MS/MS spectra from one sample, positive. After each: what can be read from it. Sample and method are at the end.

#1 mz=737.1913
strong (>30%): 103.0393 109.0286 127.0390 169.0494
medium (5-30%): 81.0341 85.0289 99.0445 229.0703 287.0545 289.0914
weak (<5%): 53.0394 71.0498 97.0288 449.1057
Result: Composition C33H37O19+; not identified further. Likely class: Flavonoids. CE 27.5.
Peak formulas, by exact mass: m/z 81.0341 C5H5O+ | m/z 85.0289 C4H5O2+ | m/z 97.0288 C5H5O2+ | m/z 99.0445 C5H7O2+ | m/z 103.0393 C4H7O3+ | m/z 109.0286 C6H5O2+ | m/z 127.0390 C6H7O3+ | m/z 169.0494 C8H9O4+ | m/z 229.0703 C10H13O6+ | m/z 287.0545 C15H11O6+ | m/z 289.0914 C12H17O8+

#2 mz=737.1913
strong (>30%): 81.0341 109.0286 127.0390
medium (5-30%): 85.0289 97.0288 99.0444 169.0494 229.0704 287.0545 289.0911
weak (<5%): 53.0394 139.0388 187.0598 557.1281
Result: Ion C33H37O19+, likely [M+H]+ of C33H36O19; structure open. Likely class: Flavonoids. CE 27.5.
Peak formulas, by exact mass: m/z 53.0394 C4H5+ | m/z 81.0341 C5H5O+ | m/z 85.0289 C4H5O2+ | m/z 97.0288 C5H5O2+ | m/z 99.0444 C5H7O2+ | m/z 109.0286 C6H5O2+ | m/z 127.0390 C6H7O3+ | m/z 139.0388 C7H7O3+ | m/z 169.0494 C8H9O4+ | m/z 187.0598 C8H11O5+ | m/z 229.0704 C10H13O6+ | m/z 287.0545 C15H11O6+ | m/z 289.0911 C12H17O8+ | m/z 557.1281 C27H25O13+

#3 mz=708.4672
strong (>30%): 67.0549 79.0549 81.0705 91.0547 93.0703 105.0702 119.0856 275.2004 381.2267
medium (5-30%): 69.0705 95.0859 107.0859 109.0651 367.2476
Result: Ion C39H66NO10+, likely [M+NH4]+ of C39H62O10; structure open. CE 27.5.
Peak formulas, by exact mass: m/z 67.0549 C5H7+ | m/z 69.0705 C5H9+ | m/z 79.0549 C6H7+ | m/z 81.0705 C6H9+ | m/z 91.0547 C7H7+ | m/z 93.0703 C7H9+ | m/z 95.0859 C7H11+ | m/z 105.0702 C8H9+ | m/z 107.0859 C8H11+ | m/z 109.0651 C7H9O+ | m/z 119.0856 C9H11+ | m/z 275.2004 C18H27O2+ | m/z 367.2476 C21H35O5+ | m/z 381.2267 C21H33O6+

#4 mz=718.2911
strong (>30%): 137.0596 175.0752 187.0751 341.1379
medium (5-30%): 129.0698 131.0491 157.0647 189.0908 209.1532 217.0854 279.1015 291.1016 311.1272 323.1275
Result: Ion C32H48NO17+, likely [M+NH4]+ of C32H44O17; structure open. CE 27.5.
Peak formulas, by exact mass: m/z 129.0698 C10H9+ | m/z 131.0491 C9H7O+ | m/z 137.0596 C8H9O2+ | m/z 157.0647 C11H9O+ | m/z 175.0752 C11H11O2+ | m/z 187.0751 C12H11O2+ | m/z 189.0908 C12H13O2+ | m/z 209.1532 C13H21O2+ | m/z 217.0854 C13H13O3+ | m/z 279.1015 C18H15O3+ | m/z 291.1016 C19H15O3+ | m/z 311.1272 C19H19O4+ | m/z 323.1275 C20H19O4+ | m/z 341.1379 C20H21O5+

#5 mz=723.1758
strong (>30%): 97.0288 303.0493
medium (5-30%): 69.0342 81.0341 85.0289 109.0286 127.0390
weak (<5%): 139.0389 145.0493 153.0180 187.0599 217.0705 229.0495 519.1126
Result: Ion C32H35O19+, likely [M+H]+ of C32H34O19; structure open. Likely class: Flavonoids. CE 27.5.
Peak formulas, by exact mass: m/z 69.0342 C4H5O+ | m/z 81.0341 C5H5O+ | m/z 85.0289 C4H5O2+ | m/z 97.0288 C5H5O2+ | m/z 109.0286 C6H5O2+ | m/z 127.0390 C6H7O3+ | m/z 145.0493 C6H9O4+ | m/z 187.0599 C8H11O5+ | m/z 229.0495 C13H9O4+ | m/z 303.0493 C15H11O7+ | m/z 519.1126 C24H23O13+

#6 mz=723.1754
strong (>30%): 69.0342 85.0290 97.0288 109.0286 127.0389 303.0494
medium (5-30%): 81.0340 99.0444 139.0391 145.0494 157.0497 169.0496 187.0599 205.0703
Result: Composition C32H35O19+; not identified further. Likely class: Flavonoids. CE 27.5.
Peak formulas, by exact mass: m/z 69.0342 C4H5O+ | m/z 81.0340 C5H5O+ | m/z 85.0290 C4H5O2+ | m/z 97.0288 C5H5O2+ | m/z 99.0444 C5H7O2+ | m/z 109.0286 C6H5O2+ | m/z 127.0389 C6H7O3+ | m/z 139.0391 C7H7O3+ | m/z 145.0494 C6H9O4+ | m/z 157.0497 C7H9O4+ | m/z 169.0496 C8H9O4+ | m/z 187.0599 C8H11O5+ | m/z 205.0703 C8H13O6+ | m/z 303.0494 C15H11O7+

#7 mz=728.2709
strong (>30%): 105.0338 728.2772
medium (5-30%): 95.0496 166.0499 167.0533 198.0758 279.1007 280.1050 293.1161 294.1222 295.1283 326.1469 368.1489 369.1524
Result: No annotation. CE 27.5.

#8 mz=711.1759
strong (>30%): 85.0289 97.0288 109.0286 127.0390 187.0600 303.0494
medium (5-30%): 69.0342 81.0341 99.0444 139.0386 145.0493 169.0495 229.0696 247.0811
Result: Composition C31H35O19+; not identified further. Likely class: Flavonoids. CE 27.5.
Peak formulas, by exact mass: m/z 69.0342 C4H5O+ | m/z 81.0341 C5H5O+ | m/z 85.0289 C4H5O2+ | m/z 97.0288 C5H5O2+ | m/z 99.0444 C5H7O2+ | m/z 109.0286 C6H5O2+ | m/z 127.0390 C6H7O3+ | m/z 139.0386 C7H7O3+ | m/z 145.0493 C6H9O4+ | m/z 169.0495 C8H9O4+ | m/z 187.0600 C8H11O5+ | m/z 247.0811 C10H15O7+ | m/z 303.0494 C15H11O7+

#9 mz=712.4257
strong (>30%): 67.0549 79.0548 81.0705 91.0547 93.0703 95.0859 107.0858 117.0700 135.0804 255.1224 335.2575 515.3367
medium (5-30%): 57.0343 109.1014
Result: Ion C37H62NO12+, likely [M+NH4]+ of C37H58O12; structure open. CE 27.5.
Peak formulas, by exact mass: m/z 57.0343 C3H5O+ | m/z 67.0549 C5H7+ | m/z 79.0548 C6H7+ | m/z 81.0705 C6H9+ | m/z 91.0547 C7H7+ | m/z 93.0703 C7H9+ | m/z 95.0859 C7H11+ | m/z 107.0858 C8H11+ | m/z 109.1014 C8H13+ | m/z 117.0700 C9H9+ | m/z 135.0804 C9H11O+ | m/z 255.1224 C13H19O5+ | m/z 335.2575 C21H35O3+ | m/z 515.3367 C31H47O6+

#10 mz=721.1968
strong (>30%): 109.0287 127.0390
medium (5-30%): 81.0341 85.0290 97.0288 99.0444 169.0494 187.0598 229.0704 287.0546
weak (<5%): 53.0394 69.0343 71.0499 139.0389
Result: Composition C33H37O18+; not identified further. Likely class: Flavonoids. CE 27.5.
Peak formulas, by exact mass: m/z 53.0394 C4H5+ | m/z 81.0341 C5H5O+ | m/z 85.0290 C4H5O2+ | m/z 97.0288 C5H5O2+ | m/z 99.0444 C5H7O2+ | m/z 109.0287 C6H5O2+ | m/z 127.0390 C6H7O3+ | m/z 139.0389 C7H7O3+ | m/z 169.0494 C8H9O4+ | m/z 187.0598 C8H11O5+ | m/z 229.0704 C10H13O6+ | m/z 287.0546 C15H11O6+

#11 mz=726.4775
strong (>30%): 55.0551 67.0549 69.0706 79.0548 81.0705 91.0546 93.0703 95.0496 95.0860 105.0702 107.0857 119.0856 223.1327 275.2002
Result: Level 4: C39H64O11 | [M+NH4]+. CE 27.5.
Peak formulas, by exact mass: m/z 55.0551 C4H7+ | m/z 67.0549 C5H7+ | m/z 69.0706 C5H9+ | m/z 79.0548 C6H7+ | m/z 81.0705 C6H9+ | m/z 91.0546 C7H7+ | m/z 93.0703 C7H9+ | m/z 95.0496 C6H7O+ | m/z 95.0860 C7H11+ | m/z 105.0702 C8H9+ | m/z 107.0857 C8H11+ | m/z 119.0856 C9H11+ | m/z 223.1327 C13H19O3+ | m/z 275.2002 C18H27O2+

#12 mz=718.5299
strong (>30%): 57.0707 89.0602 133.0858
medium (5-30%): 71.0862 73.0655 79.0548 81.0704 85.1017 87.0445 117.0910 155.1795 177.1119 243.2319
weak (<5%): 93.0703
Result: Ion C35H76NO13+, likely [M+NH4]+ of C35H72O13; structure open. Likely class: Organooxygen compounds. CE 27.5.
Peak formulas, by exact mass: m/z 57.0707 C4H9+ | m/z 71.0862 C5H11+ | m/z 73.0655 C4H9O+ | m/z 79.0548 C6H7+ | m/z 81.0704 C6H9+ | m/z 85.1017 C6H13+ | m/z 87.0445 C4H7O2+ | m/z 89.0602 C4H9O2+ | m/z 93.0703 C7H9+ | m/z 117.0910 C6H13O2+ | m/z 133.0858 C6H13O3+ | m/z 155.1795 C11H23+ | m/z 177.1119 C8H17O4+ | m/z 243.2319 C15H31O2+
Ranked candidates for C35H72O13 [M+NH4]+: 48% CCCCCCCCCCCOCCOCCOCCOCCOCCOCCOCCOCCOCCOCCOCCOCCO | 52% none of these

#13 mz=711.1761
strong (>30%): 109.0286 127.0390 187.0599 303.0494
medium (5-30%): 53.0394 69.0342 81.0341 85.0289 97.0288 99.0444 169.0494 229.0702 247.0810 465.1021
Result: Ion C31H35O19+, likely [M+H]+ of C31H34O19; structure open. Likely class: Flavonoids. CE 27.5.
Peak formulas, by exact mass: m/z 53.0394 C4H5+ | m/z 69.0342 C4H5O+ | m/z 81.0341 C5H5O+ | m/z 85.0289 C4H5O2+ | m/z 97.0288 C5H5O2+ | m/z 99.0444 C5H7O2+ | m/z 109.0286 C6H5O2+ | m/z 127.0390 C6H7O3+ | m/z 169.0494 C8H9O4+ | m/z 187.0599 C8H11O5+ | m/z 229.0702 C10H13O6+ | m/z 247.0810 C10H15O7+ | m/z 303.0494 C15H11O7+ | m/z 465.1021 C21H21O12+

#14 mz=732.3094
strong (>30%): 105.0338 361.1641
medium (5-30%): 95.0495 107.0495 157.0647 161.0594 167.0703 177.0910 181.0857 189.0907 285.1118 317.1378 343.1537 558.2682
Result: Ion C33H50NO17+, likely [M+NH4]+ of C33H46O17; structure open. Likely class: 2-arylbenzofuran flavonoids. CE 27.5.
Peak formulas, by exact mass: m/z 95.0495 C6H7O+ | m/z 105.0338 C7H5O+ | m/z 107.0495 C7H7O+ | m/z 157.0647 C11H9O+ | m/z 161.0594 C10H9O2+ | m/z 167.0703 C9H11O3+ | m/z 177.0910 C11H13O2+ | m/z 181.0857 C10H13O3+ | m/z 189.0907 C12H13O2+ | m/z 285.1118 C17H17O4+ | m/z 317.1378 C18H21O5+ | m/z 343.1537 C20H23O5+ | m/z 361.1641 C20H25O6+

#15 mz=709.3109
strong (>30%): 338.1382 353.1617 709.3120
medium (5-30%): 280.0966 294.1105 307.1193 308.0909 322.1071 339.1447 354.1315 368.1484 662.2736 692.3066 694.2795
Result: No annotation. CE 27.5.

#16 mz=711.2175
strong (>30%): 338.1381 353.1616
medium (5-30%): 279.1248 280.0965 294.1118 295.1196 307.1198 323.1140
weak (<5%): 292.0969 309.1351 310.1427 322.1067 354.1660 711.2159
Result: Not annotated. CE 27.5.

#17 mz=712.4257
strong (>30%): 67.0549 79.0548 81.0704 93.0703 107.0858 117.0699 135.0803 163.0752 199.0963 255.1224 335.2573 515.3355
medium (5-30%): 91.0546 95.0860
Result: Ion C37H62NO12+, likely [M+NH4]+ of C37H58O12; structure open. CE 27.5.
Peak formulas, by exact mass: m/z 67.0549 C5H7+ | m/z 79.0548 C6H7+ | m/z 81.0704 C6H9+ | m/z 91.0546 C7H7+ | m/z 93.0703 C7H9+ | m/z 95.0860 C7H11+ | m/z 107.0858 C8H11+ | m/z 117.0699 C9H9+ | m/z 135.0803 C9H11O+ | m/z 163.0752 C10H11O2+ | m/z 199.0963 C10H15O4+ | m/z 255.1224 C13H19O5+ | m/z 335.2573 C21H35O3+ | m/z 515.3355 C31H47O6+

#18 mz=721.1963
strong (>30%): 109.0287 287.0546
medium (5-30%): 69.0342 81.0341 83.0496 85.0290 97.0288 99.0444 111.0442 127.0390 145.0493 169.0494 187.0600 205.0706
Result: Composition C33H37O18+; not identified further. Likely class: Flavonoids. CE 27.5.
Peak formulas, by exact mass: m/z 69.0342 C4H5O+ | m/z 81.0341 C5H5O+ | m/z 83.0496 C5H7O+ | m/z 85.0290 C4H5O2+ | m/z 97.0288 C5H5O2+ | m/z 99.0444 C5H7O2+ | m/z 109.0287 C6H5O2+ | m/z 111.0442 C6H7O2+ | m/z 127.0390 C6H7O3+ | m/z 145.0493 C6H9O4+ | m/z 169.0494 C8H9O4+ | m/z 187.0600 C8H11O5+ | m/z 205.0706 C8H13O6+ | m/z 287.0546 C15H11O6+

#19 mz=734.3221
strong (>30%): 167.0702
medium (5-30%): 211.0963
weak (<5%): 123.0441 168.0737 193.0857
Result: Ion C33H52NO17+, likely [M+NH4]+ of C33H48O17; structure open. CE 27.5.
Peak formulas, by exact mass: m/z 167.0702 C9H11O3+ | m/z 193.0857 C11H13O3+ | m/z 211.0963 C11H15O4+

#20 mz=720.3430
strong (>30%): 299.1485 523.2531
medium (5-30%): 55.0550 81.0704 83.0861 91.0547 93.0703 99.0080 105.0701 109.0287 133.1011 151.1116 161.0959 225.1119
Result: Ion C33H54NO16+, likely [M+NH4]+ of C33H50O16; structure open. CE 27.5.
Peak formulas, by exact mass: m/z 55.0550 C4H7+ | m/z 81.0704 C6H9+ | m/z 83.0861 C6H11+ | m/z 91.0547 C7H7+ | m/z 93.0703 C7H9+ | m/z 99.0080 C4H3O3+ | m/z 105.0701 C8H9+ | m/z 109.0287 C6H5O2+ | m/z 133.1011 C10H13+ | m/z 151.1116 C10H15O+ | m/z 161.0959 C11H13O+ | m/z 225.1119 C12H17O4+ | m/z 299.1485 C15H23O6+ | m/z 523.2531 C27H39O10+

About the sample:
Study organism: Aconitum carmichaelii
MS platform: Q Exactive
Data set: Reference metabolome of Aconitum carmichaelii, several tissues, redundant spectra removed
